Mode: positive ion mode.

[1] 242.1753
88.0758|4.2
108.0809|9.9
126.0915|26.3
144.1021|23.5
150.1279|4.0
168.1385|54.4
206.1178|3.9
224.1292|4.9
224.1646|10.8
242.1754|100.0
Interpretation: Likely formula C13H23NO3 ([M+H]+, ion C13H24NO3+). Retention time: 131 s.
Annotated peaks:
- 242.1754: precursor
- 224.1646: C13H22NO2+ (loss of H2O)
- 168.1385: C10H18NO+ (loss of C3H6O2)
- 150.1279: C10H16N+ (loss of C3H8O3)
- 144.1021: C7H14NO2+ (loss of C6H10O)
- 126.0915: C7H12NO+
- 108.0809: C7H10N+
- 88.0758: C4H10NO+

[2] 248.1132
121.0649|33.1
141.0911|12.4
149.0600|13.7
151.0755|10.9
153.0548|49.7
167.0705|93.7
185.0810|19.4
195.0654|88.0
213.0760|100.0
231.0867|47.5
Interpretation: Likely formula C10H14O6 ([M+NH4]+, ion C10H18NO6+). Retention time: 131 s.
Annotated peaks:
- 231.0867: C10H15O6+ (loss of NH3)
- 213.0760: C10H13O5+ (loss of H2O + NH3)
- 195.0654: C10H11O4+ (loss of 2 H2O + NH3)
- 185.0810: C9H13O4+ (loss of CH5NO2)
- 167.0705: C9H11O3+ (loss of CH7NO3)
- 153.0548: C8H9O3+ (loss of C2H9NO3)
- 151.0755: C9H11O2+ (loss of CH7NO4)
- 149.0600: C9H9O2+ (loss of CH9NO4)
- 141.0911: C8H13O2+
- 121.0649: C8H9O+

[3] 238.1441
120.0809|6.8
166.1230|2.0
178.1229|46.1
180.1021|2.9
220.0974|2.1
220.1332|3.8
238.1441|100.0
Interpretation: Composition C13H20NO3+; not identified further. Retention time: 132 s.
Annotated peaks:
- 238.1441: precursor
- 220.1332: C13H18NO2+ (loss of H2O)
- 180.1021: C10H14NO2+ (loss of C3H6O)
- 178.1229: C11H16NO+ (loss of C2H4O2)
- 166.1230: C10H16NO+ (loss of C3H4O2)
- 120.0809: C8H10N+

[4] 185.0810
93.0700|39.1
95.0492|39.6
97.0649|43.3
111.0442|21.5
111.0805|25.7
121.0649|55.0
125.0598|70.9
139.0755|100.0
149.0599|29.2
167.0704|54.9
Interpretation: Level 3: related to the [M+H]+ ion of Hydroxyphenyllactic acid, O=C(O)C(O)Cc1ccc(O)cc1, with +H2 (+2.0157 Da). Ion C9H13O4+, neutral C9H12O4. The formula is firmer than the structure. Co-elutes with scan 2, which gives this ion as a fragment: possibly formed in the source. Retention time: 133 s.
Annotated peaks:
- 167.0704: C9H11O3+ (loss of H2O)
- 149.0599: C9H9O2+ (loss of 2 H2O)
- 139.0755: C8H11O2+ (loss of CH2O2)
- 125.0598: C7H9O2+ (loss of C2H4O2)
- 121.0649: C8H9O+ (loss of CH2O2 + H2O)
- 111.0805: C7H11O+ (loss of C2H2O3)
- 97.0649: C6H9O+ (loss of C3H4O3)
- 95.0492: C6H7O+ (loss of C3H6O3)
- 93.0700: C7H9+ (loss of C2H4O4)

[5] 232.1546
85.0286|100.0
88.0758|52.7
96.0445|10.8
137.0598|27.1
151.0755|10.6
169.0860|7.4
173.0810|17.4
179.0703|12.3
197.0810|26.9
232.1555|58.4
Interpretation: Level 3: CAR 4:0 | C11H21NO4 | [M+H]+. Retention time: 134 s.
Annotated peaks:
- 232.1555: precursor
- 173.0810: C8H13O4+ (loss of C3H9N)
- 169.0860: C9H13O3+ (loss of C2H9NO)
- 151.0755: C9H11O2+ (loss of C2H11NO2)
- 137.0598: C8H9O2+ (loss of C3H13NO2)
- 96.0445: C5H6NO+
- 88.0758: C4H10NO+
- 85.0286: C4H5O2+

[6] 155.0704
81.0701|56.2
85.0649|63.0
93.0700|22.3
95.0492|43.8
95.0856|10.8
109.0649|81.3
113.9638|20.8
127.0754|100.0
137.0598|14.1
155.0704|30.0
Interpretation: Composition C8H11O3+; not identified further. Retention time: 134 s.
Annotated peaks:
- 155.0704: precursor
- 137.0598: C8H9O2+ (loss of H2O)
- 127.0754: C7H11O2+ (loss of CO)
- 109.0649: C7H9O+ (loss of CH2O2)
- 95.0492: C6H7O+ (loss of C2H4O2)
- 93.0700: C7H9+ (loss of CH2O3)
- 85.0649: C5H9O+ (loss of C3H2O2)
- 81.0701: C6H9+ (loss of C2H2O3)

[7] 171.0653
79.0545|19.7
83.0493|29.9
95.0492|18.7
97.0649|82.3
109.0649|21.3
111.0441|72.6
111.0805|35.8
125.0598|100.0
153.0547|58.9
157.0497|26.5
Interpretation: Composition C8H11O4+; not identified further. Retention time: 134 s.
Annotated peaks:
- 157.0497: C7H9O4+ (loss of CH2)
- 153.0547: C8H9O3+ (loss of H2O)
- 125.0598: C7H9O2+ (loss of CH2O2)
- 111.0441: C6H7O2+ (loss of C2H4O2)
- 109.0649: C7H9O+ (loss of CH2O3)
- 97.0649: C6H9O+ (loss of C2H2O3)
- 95.0492: C6H7O+ (loss of C2H4O3)
- 83.0493: C5H7O+ (loss of C3H4O3)
- 79.0545: C6H7+ (loss of C2H4O4)

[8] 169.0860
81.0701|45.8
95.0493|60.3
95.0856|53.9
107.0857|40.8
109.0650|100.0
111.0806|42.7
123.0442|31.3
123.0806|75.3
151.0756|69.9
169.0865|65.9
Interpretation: Composition C9H13O3+; not identified further. Retention time: 135 s.
Structure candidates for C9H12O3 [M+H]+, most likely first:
- 16% 3-methyl-2-(3-oxobutyl)-2H-furan-5-one, CC(=O)CCC1OC(=O)C=C1C
- 4% Epoxyoxophorone, CC1(C)CC(=O)C2OC2(C)C1=O
- 3% 2-(3-oxobutyl)cyclopentane-1,3-dione, CC(=O)CCC1C(=O)CCC1=O
- 3% CC(=O)CCC1=C(C)COC1=O (in silico)
- 74% something else
Annotated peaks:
- 169.0865: precursor
- 151.0756: C9H11O2+ (loss of H2O)
- 123.0442: C7H7O2+ (loss of C2H6O)
- 111.0806: C7H11O+ (loss of C2H2O2)
- 109.0650: C7H9O+ (loss of C2H4O2)
- 107.0857: C8H11+ (loss of CH2O3)
- 95.0856: C7H11+ (loss of C2H2O3)
- 95.0493: C6H7O+ (loss of C3H6O2)
- 81.0701: C6H9+ (loss of C3H4O3)

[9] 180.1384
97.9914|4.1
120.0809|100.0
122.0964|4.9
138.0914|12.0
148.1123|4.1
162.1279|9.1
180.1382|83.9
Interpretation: Composition C11H18NO+; not identified further. Retention time: 136 s.
Annotated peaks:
- 180.1382: precursor
- 162.1279: C11H16N+ (loss of H2O)
- 148.1123: C10H14N+ (loss of CH4O)
- 138.0914: C8H12NO+ (loss of C3H6)
- 122.0964: C8H12N+ (loss of C3H6O)
- 120.0809: C8H10N+ (loss of C3H8O)

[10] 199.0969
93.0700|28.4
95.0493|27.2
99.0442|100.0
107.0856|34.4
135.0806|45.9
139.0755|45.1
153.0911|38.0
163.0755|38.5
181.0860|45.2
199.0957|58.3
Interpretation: Likely formula C10H14O4 ([M+H]+, ion C10H15O4+). Retention time: 136 s.
Annotated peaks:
- 199.0957: precursor
- 181.0860: C10H13O3+ (loss of H2O)
- 163.0755: C10H11O2+ (loss of 2 H2O)
- 153.0911: C9H13O2+ (loss of CH2O2)
- 139.0755: C8H11O2+ (loss of C2H4O2)
- 135.0806: C9H11O+ (loss of CH2O2 + H2O)
- 107.0856: C8H11+ (loss of C2H4O4)
- 99.0442: C5H7O2+
- 95.0493: C6H7O+
- 93.0700: C7H9+

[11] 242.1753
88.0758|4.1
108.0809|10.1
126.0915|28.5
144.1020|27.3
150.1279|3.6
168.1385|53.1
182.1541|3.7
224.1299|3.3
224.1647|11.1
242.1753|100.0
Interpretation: Likely formula C13H23NO3 ([M+H]+, ion C13H24NO3+). Retention time: 137 s.
Annotated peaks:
- 242.1753: precursor
- 224.1647: C13H22NO2+ (loss of H2O)
- 182.1541: C11H20NO+ (loss of C2H4O2)
- 168.1385: C10H18NO+ (loss of C3H6O2)
- 150.1279: C10H16N+ (loss of C3H8O3)
- 144.1020: C7H14NO2+ (loss of C6H10O)
- 126.0915: C7H12NO+
- 108.0809: C7H10N+
- 88.0758: C4H10NO+

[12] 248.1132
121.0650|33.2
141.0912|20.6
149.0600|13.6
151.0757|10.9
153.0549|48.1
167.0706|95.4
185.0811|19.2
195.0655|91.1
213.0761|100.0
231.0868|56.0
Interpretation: Likely formula C10H14O6 ([M+NH4]+, ion C10H18NO6+). Retention time: 137 s.
Annotated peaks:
- 231.0868: C10H15O6+ (loss of NH3)
- 213.0761: C10H13O5+ (loss of H2O + NH3)
- 195.0655: C10H11O4+ (loss of 2 H2O + NH3)
- 185.0811: C9H13O4+ (loss of CH5NO2)
- 167.0706: C9H11O3+ (loss of CH7NO3)
- 153.0549: C8H9O3+ (loss of C2H9NO3)
- 151.0757: C9H11O2+ (loss of CH7NO4)
- 149.0600: C9H9O2+ (loss of CH9NO4)
- 141.0912: C8H13O2+
- 121.0650: C8H9O+

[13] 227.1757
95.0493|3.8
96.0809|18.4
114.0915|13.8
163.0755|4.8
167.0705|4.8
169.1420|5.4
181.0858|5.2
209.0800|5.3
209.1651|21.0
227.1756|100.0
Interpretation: Composition C12H23N2O2+; not identified further. Retention time: 138 s.
Annotated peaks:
- 227.1756: precursor
- 209.1651: C12H21N2O+ (loss of H2O)
- 114.0915: C6H12NO+
- 96.0809: C6H10N+
- 95.0493: C6H7O+

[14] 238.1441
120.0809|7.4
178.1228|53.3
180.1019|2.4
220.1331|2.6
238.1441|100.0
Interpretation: Composition C13H20NO3+; not identified further. Retention time: 138 s.
Annotated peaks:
- 238.1441: precursor
- 220.1331: C13H18NO2+ (loss of H2O)
- 180.1019: C10H14NO2+ (loss of C3H6O)
- 178.1228: C11H16NO+ (loss of C2H4O2)
- 120.0809: C8H10N+

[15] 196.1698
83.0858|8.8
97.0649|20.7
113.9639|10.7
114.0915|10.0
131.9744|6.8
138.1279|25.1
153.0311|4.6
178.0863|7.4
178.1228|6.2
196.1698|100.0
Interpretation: Composition C12H22NO+; not identified further. Retention time: 138 s.
Annotated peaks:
- 196.1698: precursor
- 138.1279: C9H16N+ (loss of C3H6O)
- 114.0915: C6H12NO+ (loss of C6H10)
- 97.0649: C6H9O+ (loss of C6H13N)
- 83.0858: C6H11+

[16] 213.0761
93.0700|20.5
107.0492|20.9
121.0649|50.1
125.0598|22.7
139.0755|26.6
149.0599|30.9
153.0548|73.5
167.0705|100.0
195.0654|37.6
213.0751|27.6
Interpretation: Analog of Hydroxyphenyllactic acid (O=C(O)C(O)Cc1ccc(O)cc1); mass difference +30.0106, +CH2O. So [M+H]+ of C10H12O5. Treat the relationship as a lead only. May be an in-source fragment of scan 12. Retention time: 139 s.
Annotated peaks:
- 213.0751: precursor
- 195.0654: C10H11O4+ (loss of H2O)
- 167.0705: C9H11O3+ (loss of CH2O2)
- 153.0548: C8H9O3+ (loss of C2H4O2)
- 149.0599: C9H9O2+ (loss of CH2O2 + H2O)
- 139.0755: C8H11O2+ (loss of C2H2O3)
- 125.0598: C7H9O2+ (loss of C3H4O3)
- 121.0649: C8H9O+ (loss of C2H4O4)
- 107.0492: C7H7O+
- 93.0700: C7H9+

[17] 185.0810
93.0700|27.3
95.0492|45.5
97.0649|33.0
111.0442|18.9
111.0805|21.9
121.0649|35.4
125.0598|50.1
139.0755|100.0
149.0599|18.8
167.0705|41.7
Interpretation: Level 3: related to the [M+H]+ ion of Hydroxyphenyllactic acid, O=C(O)C(O)Cc1ccc(O)cc1, with +H2 (+2.0157 Da). Formula C9H12O4, [M+H]+. The formula is firmer than the structure. Possibly an in-source product of scan 12. Retention time: 139 s.
Annotated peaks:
- 167.0705: C9H11O3+ (loss of H2O)
- 149.0599: C9H9O2+ (loss of 2 H2O)
- 139.0755: C8H11O2+ (loss of CH2O2)
- 125.0598: C7H9O2+ (loss of C2H4O2)
- 121.0649: C8H9O+ (loss of CH2O2 + H2O)
- 111.0805: C7H11O+ (loss of C2H2O3)
- 97.0649: C6H9O+ (loss of C3H4O3)
- 95.0492: C6H7O+ (loss of C3H6O3)
- 93.0700: C7H9+ (loss of C2H4O4)

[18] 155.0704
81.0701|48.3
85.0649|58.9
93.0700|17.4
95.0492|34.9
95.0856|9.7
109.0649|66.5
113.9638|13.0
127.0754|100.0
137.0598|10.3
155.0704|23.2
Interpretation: Composition C8H11O3+; not identified further. Retention time: 139 s.
Annotated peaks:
- 155.0704: precursor
- 137.0598: C8H9O2+ (loss of H2O)
- 127.0754: C7H11O2+ (loss of CO)
- 109.0649: C7H9O+ (loss of CH2O2)
- 95.0492: C6H7O+ (loss of C2H4O2)
- 93.0700: C7H9+ (loss of CH2O3)
- 85.0649: C5H9O+ (loss of C3H2O2)
- 81.0701: C6H9+ (loss of C2H2O3)

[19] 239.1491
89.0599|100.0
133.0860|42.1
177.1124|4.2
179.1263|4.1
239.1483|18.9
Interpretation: Composition C10H23O6+; not identified further. May be an in-source fragment. Retention time: 140 s.
Annotated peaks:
- 239.1483: precursor
- 177.1124: C8H17O4+ (loss of C2H6O2)
- 89.0599: C4H9O2+

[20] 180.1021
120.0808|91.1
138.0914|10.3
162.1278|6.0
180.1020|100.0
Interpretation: Composition C10H14NO2+; not identified further. Retention time: 141 s.
Annotated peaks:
- 180.1020: precursor
- 138.0914: C8H12NO+ (loss of C2H2O)
- 120.0808: C8H10N+ (loss of C2H4O2)

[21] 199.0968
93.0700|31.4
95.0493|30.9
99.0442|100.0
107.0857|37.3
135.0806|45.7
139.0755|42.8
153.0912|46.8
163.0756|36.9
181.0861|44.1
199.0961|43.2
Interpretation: Likely formula C10H14O4 ([M+H]+, ion C10H15O4+). Retention time: 142 s.
Annotated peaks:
- 199.0961: precursor
- 181.0861: C10H13O3+ (loss of H2O)
- 163.0756: C10H11O2+ (loss of 2 H2O)
- 153.0912: C9H13O2+ (loss of CH2O2)
- 139.0755: C8H11O2+ (loss of C2H4O2)
- 135.0806: C9H11O+ (loss of CH2O2 + H2O)
- 107.0857: C8H11+ (loss of C2H4O4)
- 99.0442: C5H7O2+
- 95.0493: C6H7O+
- 93.0700: C7H9+

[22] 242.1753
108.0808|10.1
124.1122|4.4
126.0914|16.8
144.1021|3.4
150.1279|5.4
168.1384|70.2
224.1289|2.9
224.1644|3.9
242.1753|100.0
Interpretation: Likely formula C13H23NO3 ([M+H]+, ion C13H24NO3+). Retention time: 143 s.
Annotated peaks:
- 242.1753: precursor
- 224.1644: C13H22NO2+ (loss of H2O)
- 168.1384: C10H18NO+ (loss of C3H6O2)
- 150.1279: C10H16N+ (loss of C3H8O3)
- 144.1021: C7H14NO2+ (loss of C6H10O)
- 126.0914: C7H12NO+
- 124.1122: C8H14N+
- 108.0808: C7H10N+

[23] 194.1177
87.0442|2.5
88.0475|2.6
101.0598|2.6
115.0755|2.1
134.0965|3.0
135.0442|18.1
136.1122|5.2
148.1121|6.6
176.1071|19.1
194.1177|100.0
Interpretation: Likely formula C11H15NO2 ([M+H]+, ion C11H16NO2+). Retention time: 143 s.
Annotated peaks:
- 194.1177: precursor
- 176.1071: C11H14NO+ (loss of H2O)
- 148.1121: C10H14N+ (loss of CH2O2)
- 136.1122: C9H14N+ (loss of C2H2O2)
- 135.0442: C8H7O2+ (loss of C3H9N)
- 134.0965: C9H12N+ (loss of C2H4O2)
- 115.0755: C6H11O2+ (loss of C5H5N)
- 101.0598: C5H9O2+ (loss of C6H7N)
- 87.0442: C4H7O2+

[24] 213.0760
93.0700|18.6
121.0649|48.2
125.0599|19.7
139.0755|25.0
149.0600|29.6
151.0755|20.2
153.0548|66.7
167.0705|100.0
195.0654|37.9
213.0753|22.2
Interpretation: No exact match. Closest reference: Hydroxyphenyllactic acid, O=C(O)C(O)Cc1ccc(O)cc1 ([M+H]+ 183.0652), shifted by +30.0106 (+CH2O). Ion C10H13O5+, neutral C10H12O5. The formula is firmer than the structure. Retention time: 145 s.
Annotated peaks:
- 213.0753: precursor
- 195.0654: C10H11O4+ (loss of H2O)
- 167.0705: C9H11O3+ (loss of CH2O2)
- 153.0548: C8H9O3+ (loss of C2H4O2)
- 149.0600: C9H9O2+ (loss of CH2O2 + H2O)
- 139.0755: C8H11O2+ (loss of C2H2O3)
- 125.0599: C7H9O2+ (loss of C3H4O3)
- 121.0649: C8H9O+ (loss of C2H4O4)
- 93.0700: C7H9+

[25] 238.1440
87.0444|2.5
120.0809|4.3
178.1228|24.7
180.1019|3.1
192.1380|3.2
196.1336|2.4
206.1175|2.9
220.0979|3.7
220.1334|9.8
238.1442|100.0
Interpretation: Composition C13H20NO3+; not identified further. Retention time: 145 s.
Annotated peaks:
- 238.1442: precursor
- 220.1334: C13H18NO2+ (loss of H2O)
- 206.1175: C12H16NO2+ (loss of CH4O)
- 196.1336: C11H18NO2+ (loss of C2H2O)
- 192.1380: C12H18NO+ (loss of CH2O2)
- 180.1019: C10H14NO2+ (loss of C3H6O)
- 178.1228: C11H16NO+ (loss of C2H4O2)
- 120.0809: C8H10N+
- 87.0444: C4H7O2+

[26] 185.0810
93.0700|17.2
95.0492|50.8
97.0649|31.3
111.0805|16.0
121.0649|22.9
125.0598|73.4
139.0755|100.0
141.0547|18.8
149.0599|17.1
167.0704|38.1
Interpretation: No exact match. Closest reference: Hydroxyphenyllactic acid, O=C(O)C(O)Cc1ccc(O)cc1 ([M+H]+ 183.0652), shifted by +2.0157 (+H2). That gives C9H12O4 ([M+H]+). The scaffold is a hypothesis. Retention time: 145 s.
Annotated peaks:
- 167.0704: C9H11O3+ (loss of H2O)
- 149.0599: C9H9O2+ (loss of 2 H2O)
- 139.0755: C8H11O2+ (loss of CH2O2)
- 125.0598: C7H9O2+ (loss of C2H4O2)
- 121.0649: C8H9O+ (loss of CH2O2 + H2O)
- 111.0805: C7H11O+ (loss of C2H2O3)
- 97.0649: C6H9O+ (loss of C3H4O3)
- 95.0492: C6H7O+ (loss of C3H6O3)
- 93.0700: C7H9+ (loss of C2H4O4)

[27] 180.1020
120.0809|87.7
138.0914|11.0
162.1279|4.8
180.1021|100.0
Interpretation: Composition C10H14NO2+; not identified further. Retention time: 147 s.
Annotated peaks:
- 180.1021: precursor
- 138.0914: C8H12NO+ (loss of C2H2O)
- 120.0809: C8H10N+ (loss of C2H4O2)

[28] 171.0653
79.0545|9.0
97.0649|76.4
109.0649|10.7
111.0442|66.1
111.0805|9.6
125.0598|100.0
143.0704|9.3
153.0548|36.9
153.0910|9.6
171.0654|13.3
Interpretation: Composition C8H11O4+; not identified further. Retention time: 147 s.
Annotated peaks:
- 171.0654: precursor
- 153.0548: C8H9O3+ (loss of H2O)
- 143.0704: C7H11O3+ (loss of CO)
- 125.0598: C7H9O2+ (loss of CH2O2)
- 111.0442: C6H7O2+ (loss of C2H4O2)
- 109.0649: C7H9O+ (loss of CH2O3)
- 97.0649: C6H9O+ (loss of C2H2O3)
- 79.0545: C6H7+ (loss of C2H4O4)

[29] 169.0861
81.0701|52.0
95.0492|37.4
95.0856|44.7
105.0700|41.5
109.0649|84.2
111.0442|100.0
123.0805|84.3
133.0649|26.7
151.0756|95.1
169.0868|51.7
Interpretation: Composition C9H13O3+; not identified further. Retention time: 148 s.
Structure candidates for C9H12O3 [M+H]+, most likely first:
- 16% 3-methyl-2-(3-oxobutyl)-2H-furan-5-one, CC(=O)CCC1OC(=O)C=C1C
- 4% Epoxyoxophorone, CC1(C)CC(=O)C2OC2(C)C1=O
- 3% 2-(3-oxobutyl)cyclopentane-1,3-dione, CC(=O)CCC1C(=O)CCC1=O
- 3% CC(=O)CCC1=C(C)COC1=O (in silico)
- 74% something else
Annotated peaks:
- 169.0868: precursor
- 151.0756: C9H11O2+ (loss of H2O)
- 133.0649: C9H9O+ (loss of 2 H2O)
- 111.0442: C6H7O2+ (loss of C3H6O)
- 109.0649: C7H9O+ (loss of C2H4O2)
- 105.0700: C8H9+ (loss of CH2O2 + H2O)
- 95.0856: C7H11+ (loss of C2H2O3)
- 95.0492: C6H7O+ (loss of C3H6O2)
- 81.0701: C6H9+ (loss of C3H4O3)

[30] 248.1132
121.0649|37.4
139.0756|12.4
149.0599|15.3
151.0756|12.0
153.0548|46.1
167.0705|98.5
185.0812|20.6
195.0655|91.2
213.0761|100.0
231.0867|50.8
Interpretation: Likely formula C10H14O6 ([M+NH4]+, ion C10H18NO6+). Retention time: 149 s.
Annotated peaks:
- 231.0867: C10H15O6+ (loss of NH3)
- 213.0761: C10H13O5+ (loss of H2O + NH3)
- 195.0655: C10H11O4+ (loss of 2 H2O + NH3)
- 185.0812: C9H13O4+ (loss of CH5NO2)
- 167.0705: C9H11O3+ (loss of CH7NO3)
- 153.0548: C8H9O3+ (loss of C2H9NO3)
- 151.0756: C9H11O2+ (loss of CH7NO4)
- 149.0599: C9H9O2+ (loss of CH9NO4)
- 139.0756: C8H11O2+
- 121.0649: C8H9O+

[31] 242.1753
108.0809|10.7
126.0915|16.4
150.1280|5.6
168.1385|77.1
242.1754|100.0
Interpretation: Likely formula C13H23NO3 ([M+H]+, ion C13H24NO3+). Retention time: 149 s.
Annotated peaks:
- 242.1754: precursor
- 168.1385: C10H18NO+ (loss of C3H6O2)
- 150.1280: C10H16N+ (loss of C3H8O3)
- 126.0915: C7H12NO+
- 108.0809: C7H10N+

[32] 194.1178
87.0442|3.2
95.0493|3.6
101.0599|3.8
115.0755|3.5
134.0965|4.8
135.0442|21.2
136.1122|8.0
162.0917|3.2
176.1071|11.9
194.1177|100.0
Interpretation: Composition C11H16NO2+; not identified further. Retention time: 150 s.
Annotated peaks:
- 194.1177: precursor
- 176.1071: C11H14NO+ (loss of H2O)
- 162.0917: C10H12NO+ (loss of CH4O)
- 136.1122: C9H14N+ (loss of C2H2O2)
- 135.0442: C8H7O2+ (loss of C3H9N)
- 134.0965: C9H12N+ (loss of C2H4O2)
- 115.0755: C6H11O2+ (loss of C5H5N)
- 101.0599: C5H9O2+ (loss of C6H7N)
- 95.0493: C6H7O+ (loss of C5H9NO)
- 87.0442: C4H7O2+

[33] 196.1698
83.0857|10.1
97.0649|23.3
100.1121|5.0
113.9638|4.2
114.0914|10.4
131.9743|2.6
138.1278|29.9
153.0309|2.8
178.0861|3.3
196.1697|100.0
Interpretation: Composition C12H22NO+; not identified further. Retention time: 151 s.
Annotated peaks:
- 196.1697: precursor
- 138.1278: C9H16N+ (loss of C3H6O)
- 114.0914: C6H12NO+ (loss of C6H10)
- 100.1121: C6H14N+ (loss of C6H8O)
- 97.0649: C6H9O+ (loss of C6H13N)
- 83.0857: C6H11+

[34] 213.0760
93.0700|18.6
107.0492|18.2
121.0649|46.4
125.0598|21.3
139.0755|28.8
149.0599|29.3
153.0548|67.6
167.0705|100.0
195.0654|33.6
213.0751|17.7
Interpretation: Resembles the [M+H]+ spectrum of Hydroxyphenyllactic acid (O=C(O)C(O)Cc1ccc(O)cc1, m/z 183.0652); the precursor differs by +CH2O. Likely C10H12O5, observed as [M+H]+. The formula is firmer than the structure. Co-elutes with scan 30, which gives this ion as a fragment: possibly formed in the source. Retention time: 151 s.
Annotated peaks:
- 213.0751: precursor
- 195.0654: C10H11O4+ (loss of H2O)
- 167.0705: C9H11O3+ (loss of CH2O2)
- 153.0548: C8H9O3+ (loss of C2H4O2)
- 149.0599: C9H9O2+ (loss of CH2O2 + H2O)
- 139.0755: C8H11O2+ (loss of C2H2O3)
- 125.0598: C7H9O2+ (loss of C3H4O3)
- 121.0649: C8H9O+ (loss of C2H4O4)
- 107.0492: C7H7O+
- 93.0700: C7H9+

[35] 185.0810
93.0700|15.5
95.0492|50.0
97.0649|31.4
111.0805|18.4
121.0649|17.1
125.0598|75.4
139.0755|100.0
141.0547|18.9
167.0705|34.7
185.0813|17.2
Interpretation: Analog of Hydroxyphenyllactic acid (O=C(O)C(O)Cc1ccc(O)cc1); mass difference +2.0157, +H2. Ion C9H13O4+, neutral C9H12O4. The formula is firmer than the structure. Co-elutes with scan 30, which gives this ion as a fragment: possibly formed in the source. Retention time: 151 s.
Annotated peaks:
- 185.0813: precursor
- 167.0705: C9H11O3+ (loss of H2O)
- 139.0755: C8H11O2+ (loss of CH2O2)
- 125.0598: C7H9O2+ (loss of C2H4O2)
- 121.0649: C8H9O+ (loss of CH2O2 + H2O)
- 111.0805: C7H11O+ (loss of C2H2O3)
- 97.0649: C6H9O+ (loss of C3H4O3)
- 95.0492: C6H7O+ (loss of C3H6O3)
- 93.0700: C7H9+ (loss of C2H4O4)

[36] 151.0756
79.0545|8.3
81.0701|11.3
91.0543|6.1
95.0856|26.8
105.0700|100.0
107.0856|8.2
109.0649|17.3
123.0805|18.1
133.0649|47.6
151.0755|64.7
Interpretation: Level 3: related to the [M+H-H2O]+ ion of 3,4-dihydroxyphenylglycol, OCC(O)c1ccc(O)c(O)c1, with +CH2 -O (-1.9793 Da). That gives C9H11O2+. Treat the relationship as a lead only. Retention time: 152 s.
Annotated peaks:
- 151.0755: precursor
- 133.0649: C9H9O+ (loss of H2O)
- 109.0649: C7H9O+ (loss of C2H2O)
- 107.0856: C8H11+ (loss of CO2)
- 105.0700: C8H9+ (loss of CH2O2)
- 95.0856: C7H11+ (loss of C2O2)
- 91.0543: C7H7+ (loss of C2H4O2)
- 81.0701: C6H9+ (loss of C3H2O2)
- 79.0545: C6H7+ (loss of C3H4O2)

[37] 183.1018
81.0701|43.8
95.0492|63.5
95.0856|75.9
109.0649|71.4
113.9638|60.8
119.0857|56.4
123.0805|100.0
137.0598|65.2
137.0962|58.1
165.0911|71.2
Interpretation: Likely formula C10H14O3 ([M+H]+, ion C10H15O3+). Retention time: 153 s.
Annotated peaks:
- 165.0911: C10H13O2+ (loss of H2O)
- 137.0962: C9H13O+ (loss of CH2O2)
- 137.0598: C8H9O2+ (loss of C2H6O)
- 119.0857: C9H11+ (loss of CH2O2 + H2O)
- 109.0649: C7H9O+ (loss of C3H6O2)
- 95.0856: C7H11+ (loss of C3H4O3)
- 95.0492: C6H7O+ (loss of C4H8O2)
- 81.0701: C6H9+

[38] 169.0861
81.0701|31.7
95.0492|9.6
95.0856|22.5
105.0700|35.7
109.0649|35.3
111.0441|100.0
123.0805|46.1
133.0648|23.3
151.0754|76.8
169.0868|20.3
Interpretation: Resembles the [M+H]+ spectrum of Terrein (CC=CC1=CC(=O)C(O)C1O, m/z 155.0703); the precursor differs by +CH2. Formula C9H12O3, [M+H]+. Treat the relationship as a lead only. Retention time: 154 s.
Annotated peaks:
- 169.0868: precursor
- 151.0754: C9H11O2+ (loss of H2O)
- 133.0648: C9H9O+ (loss of 2 H2O)
- 111.0441: C6H7O2+ (loss of C3H6O)
- 109.0649: C7H9O+ (loss of C2H4O2)
- 105.0700: C8H9+ (loss of CH2O2 + H2O)
- 95.0856: C7H11+ (loss of C2H2O3)
- 95.0492: C6H7O+ (loss of C3H6O2)
- 81.0701: C6H9+ (loss of C3H4O3)

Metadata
Source given for the study: environmental samples
Acquired on: Q Exactive
Preparation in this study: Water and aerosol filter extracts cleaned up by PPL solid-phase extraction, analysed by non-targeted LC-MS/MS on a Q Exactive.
Material: aerosol filter extract
Study: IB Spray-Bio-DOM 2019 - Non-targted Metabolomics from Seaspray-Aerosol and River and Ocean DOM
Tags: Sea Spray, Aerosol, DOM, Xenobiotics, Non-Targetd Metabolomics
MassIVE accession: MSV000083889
